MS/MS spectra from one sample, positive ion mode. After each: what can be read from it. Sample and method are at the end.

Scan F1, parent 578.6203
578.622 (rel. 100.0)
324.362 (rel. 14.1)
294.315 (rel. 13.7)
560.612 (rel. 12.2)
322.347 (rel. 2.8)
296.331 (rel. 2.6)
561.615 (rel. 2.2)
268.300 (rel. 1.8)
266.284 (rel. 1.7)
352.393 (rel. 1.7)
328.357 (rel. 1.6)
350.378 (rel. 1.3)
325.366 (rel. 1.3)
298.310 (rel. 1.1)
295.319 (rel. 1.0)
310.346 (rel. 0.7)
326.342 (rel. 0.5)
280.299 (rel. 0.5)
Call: C39H80NO+; most likely C39H79NO as [M+H]+. No structure assigned. tR 68.5 min.
Assigned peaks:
578.622 = precursor
560.612 = C39H78N+ (loss of H2O)
352.393 = C24H50N+
350.378 = C24H48N+
328.357 = C21H46NO+
324.362 = C22H46N+
322.347 = C22H44N+
310.346 = C21H44N+
298.310 = C19H40NO+
296.331 = C20H42N+
294.315 = C20H40N+
268.300 = C18H38N+
266.284 = C18H36N+

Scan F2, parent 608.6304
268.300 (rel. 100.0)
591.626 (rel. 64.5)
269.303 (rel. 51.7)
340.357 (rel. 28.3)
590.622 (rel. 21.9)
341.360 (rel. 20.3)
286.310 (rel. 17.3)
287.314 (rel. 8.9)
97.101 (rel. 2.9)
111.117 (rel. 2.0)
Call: C40H82NO2+; most likely C40H81NO2 as [M+H]+. No structure assigned. tR 65.6 min.
Assigned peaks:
590.622 = C40H80NO+ (loss of H2O)
340.357 = C22H46NO+
286.310 = C18H40NO+
268.300 = C18H38N+
Possible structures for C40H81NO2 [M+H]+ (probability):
N-[(2S,3R)-3-hydroxyoctadecan-2-yl]docosanamide, CCCCCCCCCCCCCCCCCCCCCC(=O)NC(C)C(O)CCCCCCCCCCCCCCC, p=0.22
CCCCCCCCCCCCCCCCCCCCCC(=O)NC(CO)CCCCCCCCCCCCCCCC (in silico), p=0.03
none of these, p=0.75

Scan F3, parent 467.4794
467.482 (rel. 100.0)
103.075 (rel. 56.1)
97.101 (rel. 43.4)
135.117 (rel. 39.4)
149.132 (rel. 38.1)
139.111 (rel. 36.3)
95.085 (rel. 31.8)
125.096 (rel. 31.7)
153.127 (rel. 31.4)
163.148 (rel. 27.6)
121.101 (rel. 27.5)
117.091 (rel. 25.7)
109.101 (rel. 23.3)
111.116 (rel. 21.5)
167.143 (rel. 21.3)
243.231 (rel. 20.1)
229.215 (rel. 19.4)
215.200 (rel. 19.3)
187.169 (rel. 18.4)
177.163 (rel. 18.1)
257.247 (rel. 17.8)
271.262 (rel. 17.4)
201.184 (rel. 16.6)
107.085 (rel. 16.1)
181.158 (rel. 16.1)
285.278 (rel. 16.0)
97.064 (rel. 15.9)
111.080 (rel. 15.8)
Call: C31H63O2+; most likely C31H62O2 as [M+H]+. No structure assigned. Likely class: Fatty Acyls. tR 66.8 min.
Assigned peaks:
467.482 = precursor
285.278 = C18H37O2+
271.262 = C17H35O2+
257.247 = C16H33O2+
243.231 = C15H31O2+
229.215 = C14H29O2+
215.200 = C13H27O2+
201.184 = C12H25O2+
187.169 = C11H23O2+
181.158 = C12H21O+
177.163 = C13H21+
167.143 = C11H19O+
163.148 = C12H19+
153.127 = C10H17O+
149.132 = C11H17+
139.111 = C9H15O+
135.117 = C10H15+
125.096 = C8H13O+
121.101 = C9H13+
117.091 = C6H13O2+
111.116 = C8H15+
111.080 = C7H11O+
109.101 = C8H13+
107.085 = C8H11+
103.075 = C5H11O2+
97.101 = C7H13+
97.064 = C6H9O+
95.085 = C7H11+
Possible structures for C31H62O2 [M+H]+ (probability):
Methyl triacontanoate, CCCCCCCCCCCCCCCCCCCCCCCCCCCCCC(=O)OC, p=0.12
none of these, p=0.88

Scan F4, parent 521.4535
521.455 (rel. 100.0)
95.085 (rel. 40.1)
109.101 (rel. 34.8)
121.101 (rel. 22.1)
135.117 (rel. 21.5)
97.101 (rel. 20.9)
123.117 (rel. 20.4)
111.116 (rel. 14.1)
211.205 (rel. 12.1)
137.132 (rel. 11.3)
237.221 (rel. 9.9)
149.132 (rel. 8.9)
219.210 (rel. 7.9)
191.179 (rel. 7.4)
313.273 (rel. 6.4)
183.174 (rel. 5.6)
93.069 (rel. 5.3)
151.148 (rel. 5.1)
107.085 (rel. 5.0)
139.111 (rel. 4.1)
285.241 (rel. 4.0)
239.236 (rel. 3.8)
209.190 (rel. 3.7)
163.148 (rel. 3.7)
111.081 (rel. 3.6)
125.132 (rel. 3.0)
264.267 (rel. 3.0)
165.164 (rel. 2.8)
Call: C33H61O4+; most likely C33H62O5 as [M+H-H2O]+. No structure assigned. Likely class: Glycerolipids. tR 69.8 min.
Assigned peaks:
521.455 = precursor
313.273 = C19H37O3+
285.241 = C17H33O3+
239.236 = C16H31O+
237.221 = C16H29O+
219.210 = C16H27+
211.205 = C14H27O+
209.190 = C14H25O+
191.179 = C14H23+
183.174 = C12H23O+
165.164 = C12H21+
163.148 = C12H19+
151.148 = C11H19+
149.132 = C11H17+
139.111 = C9H15O+
137.132 = C10H17+
135.117 = C10H15+
125.132 = C9H17+
123.117 = C9H15+
121.101 = C9H13+
111.116 = C8H15+
111.081 = C7H11O+
109.101 = C8H13+
107.085 = C8H11+
97.101 = C7H13+
95.085 = C7H11+
93.069 = C7H9+

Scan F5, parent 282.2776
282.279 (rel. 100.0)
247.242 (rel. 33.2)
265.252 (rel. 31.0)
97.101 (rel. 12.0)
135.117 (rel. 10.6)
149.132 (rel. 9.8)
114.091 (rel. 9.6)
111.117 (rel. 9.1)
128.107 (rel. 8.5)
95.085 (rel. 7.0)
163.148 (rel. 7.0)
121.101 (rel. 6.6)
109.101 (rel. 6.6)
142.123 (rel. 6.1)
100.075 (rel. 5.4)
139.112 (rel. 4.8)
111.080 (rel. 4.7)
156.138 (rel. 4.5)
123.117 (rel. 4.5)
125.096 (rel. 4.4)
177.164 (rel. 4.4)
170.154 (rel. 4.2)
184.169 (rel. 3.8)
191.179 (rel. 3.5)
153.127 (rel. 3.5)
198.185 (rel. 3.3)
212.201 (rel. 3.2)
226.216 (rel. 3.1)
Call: FA 18:1 amide, C18H35NO, [M+H]+ (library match). Class: fatty acid amide. tR 69.0 min.
Assigned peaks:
282.279 = precursor
265.252 = C18H33O+ (loss of NH3)
247.242 = C18H31+ (loss of H2O + NH3)
226.216 = C14H28NO+ (loss of C4H8)
212.201 = C13H26NO+ (loss of C5H10)
198.185 = C12H24NO+ (loss of C6H12)
184.169 = C11H22NO+ (loss of C7H14)
170.154 = C10H20NO+
156.138 = C9H18NO+
153.127 = C10H17O+
149.132 = C11H17+
142.123 = C8H16NO+
139.112 = C9H15O+
135.117 = C10H15+
128.107 = C7H14NO+
125.096 = C8H13O+
123.117 = C9H15+
121.101 = C9H13+
114.091 = C6H12NO+
111.117 = C8H15+
111.080 = C7H11O+
109.101 = C8H13+
100.075 = C5H10NO+
97.101 = C7H13+
95.085 = C7H11+

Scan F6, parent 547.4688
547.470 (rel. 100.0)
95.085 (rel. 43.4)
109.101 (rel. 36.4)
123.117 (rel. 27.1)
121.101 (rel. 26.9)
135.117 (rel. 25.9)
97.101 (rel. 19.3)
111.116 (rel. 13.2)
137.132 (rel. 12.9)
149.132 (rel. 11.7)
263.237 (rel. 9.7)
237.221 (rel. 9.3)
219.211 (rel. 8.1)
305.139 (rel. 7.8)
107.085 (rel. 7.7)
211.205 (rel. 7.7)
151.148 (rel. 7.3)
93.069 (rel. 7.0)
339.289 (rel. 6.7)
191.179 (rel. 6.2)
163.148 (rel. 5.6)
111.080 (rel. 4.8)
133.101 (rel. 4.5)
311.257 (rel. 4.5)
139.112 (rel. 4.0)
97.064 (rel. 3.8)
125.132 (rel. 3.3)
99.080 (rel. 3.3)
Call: Ion formula C35H63O4+; adduct and structure open. Likely class: Glycerolipids. tR 70.0 min.
Assigned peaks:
547.470 = precursor
339.289 = C21H39O3+
311.257 = C19H35O3+
263.237 = C18H31O+
237.221 = C16H29O+
219.211 = C16H27+
211.205 = C14H27O+
191.179 = C14H23+
163.148 = C12H19+
151.148 = C11H19+
149.132 = C11H17+
139.112 = C9H15O+
137.132 = C10H17+
135.117 = C10H15+
133.101 = C10H13+
125.132 = C9H17+
123.117 = C9H15+
121.101 = C9H13+
111.116 = C8H15+
111.080 = C7H11O+
109.101 = C8H13+
107.085 = C8H11+
99.080 = C6H11O+
97.101 = C7H13+
97.064 = C6H9O+
95.085 = C7H11+
93.069 = C7H9+

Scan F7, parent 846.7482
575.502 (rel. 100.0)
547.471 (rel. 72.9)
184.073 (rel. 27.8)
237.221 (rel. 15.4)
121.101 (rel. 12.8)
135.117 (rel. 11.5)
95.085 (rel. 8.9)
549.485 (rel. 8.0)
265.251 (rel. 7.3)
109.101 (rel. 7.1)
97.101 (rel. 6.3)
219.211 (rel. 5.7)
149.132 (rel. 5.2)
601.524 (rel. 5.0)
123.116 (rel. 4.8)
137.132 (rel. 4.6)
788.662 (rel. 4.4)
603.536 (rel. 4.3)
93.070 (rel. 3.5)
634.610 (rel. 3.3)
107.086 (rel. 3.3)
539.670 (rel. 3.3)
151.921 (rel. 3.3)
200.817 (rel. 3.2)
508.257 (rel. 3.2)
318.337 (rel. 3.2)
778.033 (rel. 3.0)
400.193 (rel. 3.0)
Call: triacylglycerol; TG 50:3; C53H96O6; [M+NH4]+. Sum composition; the individual chains are not resolved. tR 69.7 min.
Assigned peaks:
603.536 = C39H71O4+
575.502 = C37H67O4+
549.485 = C35H65O4+
547.471 = C35H63O4+
265.251 = C18H33O+
237.221 = C16H29O+
219.211 = C16H27+
149.132 = C11H17+
137.132 = C10H17+
135.117 = C10H15+
123.116 = C9H15+
121.101 = C9H13+
109.101 = C8H13+
97.101 = C7H13+
95.085 = C7H11+

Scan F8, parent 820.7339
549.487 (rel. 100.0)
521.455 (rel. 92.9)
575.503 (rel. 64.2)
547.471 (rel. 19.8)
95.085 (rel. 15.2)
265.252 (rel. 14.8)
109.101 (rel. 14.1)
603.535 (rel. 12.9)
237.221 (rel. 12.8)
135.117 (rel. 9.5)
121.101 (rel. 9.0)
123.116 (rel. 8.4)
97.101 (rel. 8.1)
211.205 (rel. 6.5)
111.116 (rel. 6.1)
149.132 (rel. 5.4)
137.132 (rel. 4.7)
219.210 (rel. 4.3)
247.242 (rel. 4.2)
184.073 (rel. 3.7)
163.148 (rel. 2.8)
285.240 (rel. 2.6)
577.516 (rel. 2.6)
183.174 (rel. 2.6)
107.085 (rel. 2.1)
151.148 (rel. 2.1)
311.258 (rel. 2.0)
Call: Level 3: TG 48:2 | C51H94O6 | [M+NH4]+. tR 69.6 min.
Assigned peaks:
603.535 = C39H71O4+
575.503 = C37H67O4+
549.487 = C35H65O4+
547.471 = C35H63O4+
521.455 = C33H61O4+
265.252 = C18H33O+
247.242 = C18H31+
237.221 = C16H29O+
219.210 = C16H27+
211.205 = C14H27O+
149.132 = C11H17+
137.132 = C10H17+
135.117 = C10H15+
123.116 = C9H15+
121.101 = C9H13+
111.116 = C8H15+
109.101 = C8H13+
97.101 = C7H13+
95.085 = C7H11+

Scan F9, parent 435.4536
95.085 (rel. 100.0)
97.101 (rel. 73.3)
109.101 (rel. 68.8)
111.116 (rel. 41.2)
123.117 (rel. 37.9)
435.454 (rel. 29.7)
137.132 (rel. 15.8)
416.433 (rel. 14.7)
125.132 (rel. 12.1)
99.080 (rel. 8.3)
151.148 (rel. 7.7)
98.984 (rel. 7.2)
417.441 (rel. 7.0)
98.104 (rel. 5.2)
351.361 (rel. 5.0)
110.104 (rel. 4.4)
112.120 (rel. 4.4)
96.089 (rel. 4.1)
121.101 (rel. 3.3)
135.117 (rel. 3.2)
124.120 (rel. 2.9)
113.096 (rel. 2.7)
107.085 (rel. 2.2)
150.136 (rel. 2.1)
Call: C30H59O+; most likely C30H58O as [M+H]+. No structure assigned. tR 65.9 min.
Assigned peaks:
435.454 = precursor
351.361 = C24H47O+ (loss of C6H12)
151.148 = C11H19+
137.132 = C10H17+
125.132 = C9H17+
123.117 = C9H15+
111.116 = C8H15+
109.101 = C8H13+
99.080 = C6H11O+
97.101 = C7H13+
95.085 = C7H11+
Possible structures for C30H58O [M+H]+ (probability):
CCCCCCCCCCCCCCCCCCCCCCCC=CCCCC(C)=O (in silico), p=0.07
cyclotriacontanone, O=C1CCCCCCCCCCCCCCCCCCCCCCCCCCCCC1, p=0.05
triacont-7-en-11-one, CCCCCCC=CCCC(=O)CCCCCCCCCCCCCCCCCCC, p=0.04
none of these, p=0.84

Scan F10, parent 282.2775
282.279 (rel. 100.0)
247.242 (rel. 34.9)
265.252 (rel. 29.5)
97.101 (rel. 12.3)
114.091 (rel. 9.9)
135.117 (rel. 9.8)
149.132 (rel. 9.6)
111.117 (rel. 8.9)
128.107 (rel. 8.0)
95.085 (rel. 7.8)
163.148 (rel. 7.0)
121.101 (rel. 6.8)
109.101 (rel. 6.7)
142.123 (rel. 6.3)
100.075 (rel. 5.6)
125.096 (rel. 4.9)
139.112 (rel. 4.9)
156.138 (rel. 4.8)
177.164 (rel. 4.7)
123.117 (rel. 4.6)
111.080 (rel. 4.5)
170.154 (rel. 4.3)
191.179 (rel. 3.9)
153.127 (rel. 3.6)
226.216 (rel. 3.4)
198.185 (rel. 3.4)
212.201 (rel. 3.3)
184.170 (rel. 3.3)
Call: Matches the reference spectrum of FA 18:1 amide: C18H35NO, ion [M+H]+. The chain is known only by its carbons and double bonds. Class: fatty acid amide. tR 67.0 min.
Assigned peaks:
282.279 = precursor
265.252 = C18H33O+ (loss of NH3)
247.242 = C18H31+ (loss of H2O + NH3)
226.216 = C14H28NO+ (loss of C4H8)
212.201 = C13H26NO+ (loss of C5H10)
198.185 = C12H24NO+ (loss of C6H12)
184.170 = C11H22NO+ (loss of C7H14)
170.154 = C10H20NO+
156.138 = C9H18NO+
153.127 = C10H17O+
149.132 = C11H17+
142.123 = C8H16NO+
139.112 = C9H15O+
135.117 = C10H15+
128.107 = C7H14NO+
125.096 = C8H13O+
123.117 = C9H15+
121.101 = C9H13+
114.091 = C6H12NO+
111.117 = C8H15+
111.080 = C7H11O+
109.101 = C8H13+
100.075 = C5H10NO+
97.101 = C7H13+
95.085 = C7H11+

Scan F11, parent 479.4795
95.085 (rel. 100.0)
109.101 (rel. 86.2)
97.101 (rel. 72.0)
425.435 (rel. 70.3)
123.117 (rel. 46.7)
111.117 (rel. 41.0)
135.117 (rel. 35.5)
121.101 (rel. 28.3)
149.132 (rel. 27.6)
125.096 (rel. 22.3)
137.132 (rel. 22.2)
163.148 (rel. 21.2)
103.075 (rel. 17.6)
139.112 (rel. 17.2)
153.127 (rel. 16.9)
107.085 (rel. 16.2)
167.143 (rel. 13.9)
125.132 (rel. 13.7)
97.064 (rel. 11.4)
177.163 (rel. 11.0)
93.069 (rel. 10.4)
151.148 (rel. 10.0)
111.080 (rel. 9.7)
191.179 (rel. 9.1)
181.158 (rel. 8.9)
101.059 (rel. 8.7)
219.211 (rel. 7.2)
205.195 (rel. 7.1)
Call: Ion formula probably C32H63O2+. tR 67.3 min.
Assigned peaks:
425.435 = C28H57O2+ (loss of C4H6)
219.211 = C16H27+
205.195 = C15H25+
191.179 = C14H23+
181.158 = C12H21O+
177.163 = C13H21+
167.143 = C11H19O+
163.148 = C12H19+
153.127 = C10H17O+
151.148 = C11H19+
149.132 = C11H17+
139.112 = C9H15O+
137.132 = C10H17+
135.117 = C10H15+
125.132 = C9H17+
125.096 = C8H13O+
123.117 = C9H15+
121.101 = C9H13+
111.117 = C8H15+
111.080 = C7H11O+
109.101 = C8H13+
107.085 = C8H11+
103.075 = C5H11O2+
101.059 = C5H9O2+
97.101 = C7H13+
97.064 = C6H9O+
95.085 = C7H11+
93.069 = C7H9+

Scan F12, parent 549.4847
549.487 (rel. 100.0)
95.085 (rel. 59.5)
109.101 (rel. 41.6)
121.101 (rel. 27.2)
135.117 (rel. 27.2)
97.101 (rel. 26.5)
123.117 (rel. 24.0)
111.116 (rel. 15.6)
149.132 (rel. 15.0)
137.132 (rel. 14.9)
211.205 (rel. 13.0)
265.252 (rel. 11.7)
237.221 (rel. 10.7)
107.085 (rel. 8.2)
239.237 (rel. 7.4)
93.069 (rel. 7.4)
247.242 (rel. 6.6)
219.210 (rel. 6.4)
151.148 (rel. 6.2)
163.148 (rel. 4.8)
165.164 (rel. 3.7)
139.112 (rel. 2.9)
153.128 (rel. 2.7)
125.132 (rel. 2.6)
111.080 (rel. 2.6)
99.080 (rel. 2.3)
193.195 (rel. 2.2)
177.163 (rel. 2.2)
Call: Ion formula C35H65O4+; adduct and structure open. Likely class: Glycerolipids. tR 69.6 min.
Assigned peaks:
549.487 = precursor
265.252 = C18H33O+
247.242 = C18H31+
239.237 = C16H31O+
237.221 = C16H29O+
219.210 = C16H27+
211.205 = C14H27O+
165.164 = C12H21+
163.148 = C12H19+
153.128 = C10H17O+
151.148 = C11H19+
149.132 = C11H17+
139.112 = C9H15O+
137.132 = C10H17+
135.117 = C10H15+
125.132 = C9H17+
123.117 = C9H15+
121.101 = C9H13+
111.116 = C8H15+
111.080 = C7H11O+
109.101 = C8H13+
107.085 = C8H11+
97.101 = C7H13+
95.085 = C7H11+
93.069 = C7H9+

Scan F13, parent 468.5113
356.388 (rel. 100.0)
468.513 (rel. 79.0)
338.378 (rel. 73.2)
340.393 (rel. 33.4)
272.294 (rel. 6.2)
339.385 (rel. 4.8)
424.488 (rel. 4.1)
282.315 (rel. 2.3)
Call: C31H66NO+; most likely C31H66NO as [M]+. No structure assigned. tR 70.1 min.
Assigned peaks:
468.513 = precursor
424.488 = C29H62N+ (loss of C2H4O)
356.388 = C23H50NO+
340.393 = C23H50N+
338.378 = C23H48N+
272.294 = C17H38NO+

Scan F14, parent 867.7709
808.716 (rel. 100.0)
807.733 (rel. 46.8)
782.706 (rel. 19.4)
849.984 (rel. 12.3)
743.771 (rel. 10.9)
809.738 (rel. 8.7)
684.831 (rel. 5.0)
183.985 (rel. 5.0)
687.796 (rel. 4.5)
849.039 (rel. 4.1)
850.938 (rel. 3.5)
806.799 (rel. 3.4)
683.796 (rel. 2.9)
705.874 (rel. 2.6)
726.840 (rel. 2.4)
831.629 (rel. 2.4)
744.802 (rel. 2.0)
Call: Unassigned. tR 66.3 min.

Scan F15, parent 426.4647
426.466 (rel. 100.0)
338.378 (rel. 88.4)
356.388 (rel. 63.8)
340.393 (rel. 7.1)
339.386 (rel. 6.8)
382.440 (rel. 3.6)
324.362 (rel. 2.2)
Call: Ion formula C28H60NO+; adduct and structure open. Likely class: Organonitrogen compounds. tR 68.3 min.
Assigned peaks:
426.466 = precursor
382.440 = C26H56N+ (loss of C2H4O)
356.388 = C23H50NO+ (loss of C5H10)
340.393 = C23H50N+ (loss of C5H10O)
338.378 = C23H48N+ (loss of C5H12O)

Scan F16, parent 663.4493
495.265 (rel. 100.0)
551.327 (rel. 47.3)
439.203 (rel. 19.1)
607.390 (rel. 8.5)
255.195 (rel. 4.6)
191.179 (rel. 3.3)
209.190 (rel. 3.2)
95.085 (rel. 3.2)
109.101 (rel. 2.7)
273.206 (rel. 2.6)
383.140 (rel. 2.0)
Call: Level 2: Tris(2,4-di-tert-butylphenyl)phosphate | C42H63O4P | [M+H]+ | CC(C)(C)c1ccc(OP(=O)(Oc2ccc(C(C)(C)C)cc2C(C)(C)C)Oc2ccc(C(C)(C)C)cc2C(C)(C)C)c(C(C)(C)C)c1 Regioisomers cannot be ruled out by MS2. Belongs to Organic phosphoric acids and derivatives. tR 66.4 min.
Assigned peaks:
607.390 = C38H56O4P+ (loss of C4H8)
551.327 = C34H48O4P+
495.265 = C30H40O4P+
439.203 = C26H32O4P+
383.140 = C22H24O4P+

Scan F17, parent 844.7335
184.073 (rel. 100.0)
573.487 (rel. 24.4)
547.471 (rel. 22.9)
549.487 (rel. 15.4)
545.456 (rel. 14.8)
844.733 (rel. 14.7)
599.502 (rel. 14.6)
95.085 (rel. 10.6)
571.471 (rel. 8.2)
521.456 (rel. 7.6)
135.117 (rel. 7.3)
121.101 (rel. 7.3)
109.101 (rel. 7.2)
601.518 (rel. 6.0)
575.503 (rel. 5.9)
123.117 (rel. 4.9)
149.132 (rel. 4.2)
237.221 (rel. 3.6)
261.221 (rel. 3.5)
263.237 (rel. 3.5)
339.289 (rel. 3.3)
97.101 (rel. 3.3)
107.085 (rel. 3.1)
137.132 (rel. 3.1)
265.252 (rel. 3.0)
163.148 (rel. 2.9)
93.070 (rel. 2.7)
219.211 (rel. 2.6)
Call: Level 3: TG 50:4 | C53H94O6 | [M+NH4]+. Sum composition; the individual chains are not resolved. tR 69.2 min.
Assigned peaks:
844.733 = precursor
601.518 = C39H69O4+
599.502 = C39H67O4+
575.503 = C37H67O4+
573.487 = C37H65O4+
571.471 = C37H63O4+
549.487 = C35H65O4+
547.471 = C35H63O4+
545.456 = C35H61O4+
521.456 = C33H61O4+
149.132 = C11H17+
135.117 = C10H15+
123.117 = C9H15+
121.101 = C9H13+
109.101 = C8H13+
95.085 = C7H11+

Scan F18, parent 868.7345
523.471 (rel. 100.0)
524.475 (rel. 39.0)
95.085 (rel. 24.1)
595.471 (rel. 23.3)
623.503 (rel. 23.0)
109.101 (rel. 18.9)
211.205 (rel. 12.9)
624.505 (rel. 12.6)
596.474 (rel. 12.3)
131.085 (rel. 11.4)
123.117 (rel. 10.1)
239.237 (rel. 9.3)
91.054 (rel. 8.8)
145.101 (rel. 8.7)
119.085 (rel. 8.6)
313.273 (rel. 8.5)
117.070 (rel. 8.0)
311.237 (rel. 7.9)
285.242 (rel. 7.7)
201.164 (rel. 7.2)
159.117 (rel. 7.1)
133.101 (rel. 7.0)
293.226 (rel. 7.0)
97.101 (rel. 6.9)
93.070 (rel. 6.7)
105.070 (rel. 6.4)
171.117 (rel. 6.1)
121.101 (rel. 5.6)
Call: Level 3: TG 52:6 | C55H94O6 | [M+NH4]+. tR 69.3 min.
Assigned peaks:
623.503 = C41H67O4+
595.471 = C39H63O4+
523.471 = C33H63O4+
313.273 = C19H37O3+
311.237 = C22H31O+
293.226 = C22H29+
285.242 = C17H33O3+
239.237 = C16H31O+
211.205 = C14H27O+
201.164 = C15H21+
171.117 = C13H15+
159.117 = C12H15+
145.101 = C11H13+
133.101 = C10H13+
131.085 = C10H11+
123.117 = C9H15+
121.101 = C9H13+
119.085 = C9H11+
117.070 = C9H9+
109.101 = C8H13+
105.070 = C8H9+
97.101 = C7H13+
95.085 = C7H11+
93.070 = C7H9+
91.054 = C7H7+

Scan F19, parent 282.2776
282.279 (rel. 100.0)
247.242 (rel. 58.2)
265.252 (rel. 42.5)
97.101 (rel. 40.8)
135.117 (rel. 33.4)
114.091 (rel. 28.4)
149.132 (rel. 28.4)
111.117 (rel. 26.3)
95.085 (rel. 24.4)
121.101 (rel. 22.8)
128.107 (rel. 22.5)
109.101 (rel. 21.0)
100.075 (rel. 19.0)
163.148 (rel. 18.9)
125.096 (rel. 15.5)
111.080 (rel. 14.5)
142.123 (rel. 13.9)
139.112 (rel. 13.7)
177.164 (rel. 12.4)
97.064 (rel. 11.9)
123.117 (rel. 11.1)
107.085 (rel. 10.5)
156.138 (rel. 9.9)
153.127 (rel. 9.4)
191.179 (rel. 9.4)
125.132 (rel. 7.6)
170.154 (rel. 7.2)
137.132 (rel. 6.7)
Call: FA 18:1 amide, C18H35NO, [M+H]+ (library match). Double-bond position and branching are not determined. Class: fatty acid amide. tR 70.1 min.
Assigned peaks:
282.279 = precursor
265.252 = C18H33O+ (loss of NH3)
247.242 = C18H31+ (loss of H2O + NH3)
170.154 = C10H20NO+
156.138 = C9H18NO+
153.127 = C10H17O+
149.132 = C11H17+
142.123 = C8H16NO+
139.112 = C9H15O+
137.132 = C10H17+
135.117 = C10H15+
128.107 = C7H14NO+
125.132 = C9H17+
125.096 = C8H13O+
123.117 = C9H15+
121.101 = C9H13+
114.091 = C6H12NO+
111.117 = C8H15+
111.080 = C7H11O+
109.101 = C8H13+
107.085 = C8H11+
100.075 = C5H10NO+
97.101 = C7H13+
97.064 = C6H9O+
95.085 = C7H11+

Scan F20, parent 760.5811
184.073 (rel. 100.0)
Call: C42H83NO8P+; most likely C42H82NO8P as [M+H]+. No structure assigned. Likely class: Glycerophospholipids. tR 68.6 min.
Assigned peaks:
184.073 = C5H15NO4P+

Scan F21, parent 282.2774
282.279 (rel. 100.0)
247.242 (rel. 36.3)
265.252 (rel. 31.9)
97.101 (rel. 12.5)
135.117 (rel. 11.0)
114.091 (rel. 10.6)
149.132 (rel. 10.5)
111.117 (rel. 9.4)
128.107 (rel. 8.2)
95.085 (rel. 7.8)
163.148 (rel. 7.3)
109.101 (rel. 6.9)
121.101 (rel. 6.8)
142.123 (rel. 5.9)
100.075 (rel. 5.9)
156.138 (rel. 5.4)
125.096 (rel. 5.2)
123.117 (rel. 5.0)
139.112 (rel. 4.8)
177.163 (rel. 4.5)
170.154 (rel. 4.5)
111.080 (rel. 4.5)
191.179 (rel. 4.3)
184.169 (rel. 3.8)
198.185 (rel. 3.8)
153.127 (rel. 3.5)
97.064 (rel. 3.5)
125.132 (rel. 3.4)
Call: FA 18:1 amide, C18H35NO, [M+H]+ (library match). The chain is known only by its carbons and double bonds. Class: fatty acid amide. tR 66.0 min.
Assigned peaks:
282.279 = precursor
265.252 = C18H33O+ (loss of NH3)
247.242 = C18H31+ (loss of H2O + NH3)
198.185 = C12H24NO+ (loss of C6H12)
184.169 = C11H22NO+ (loss of C7H14)
170.154 = C10H20NO+
156.138 = C9H18NO+
153.127 = C10H17O+
149.132 = C11H17+
142.123 = C8H16NO+
139.112 = C9H15O+
135.117 = C10H15+
128.107 = C7H14NO+
125.132 = C9H17+
125.096 = C8H13O+
123.117 = C9H15+
121.101 = C9H13+
114.091 = C6H12NO+
111.117 = C8H15+
111.080 = C7H11O+
109.101 = C8H13+
100.075 = C5H10NO+
97.101 = C7H13+
97.064 = C6H9O+
95.085 = C7H11+

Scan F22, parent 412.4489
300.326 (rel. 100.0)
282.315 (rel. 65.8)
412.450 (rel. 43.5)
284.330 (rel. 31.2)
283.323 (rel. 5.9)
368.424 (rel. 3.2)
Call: C27H58NO+; most likely C27H58NO as [M]+. No structure assigned. Likely class: Organonitrogen compounds. tR 66.9 min.
Assigned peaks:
412.450 = precursor
300.326 = C19H42NO+
284.330 = C19H42N+
282.315 = C19H40N+

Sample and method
Sample origin: Homo sapiens
Instrument: LTQ Orbitrap Velos
Preparation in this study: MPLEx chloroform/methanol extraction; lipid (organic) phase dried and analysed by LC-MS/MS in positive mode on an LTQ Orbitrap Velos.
Sample: time: 18 hours; material: Calu-3 2B4 cells; treatment: MERS-CoV delta35 mutant infection; method: lipidomics, positive mode
Study: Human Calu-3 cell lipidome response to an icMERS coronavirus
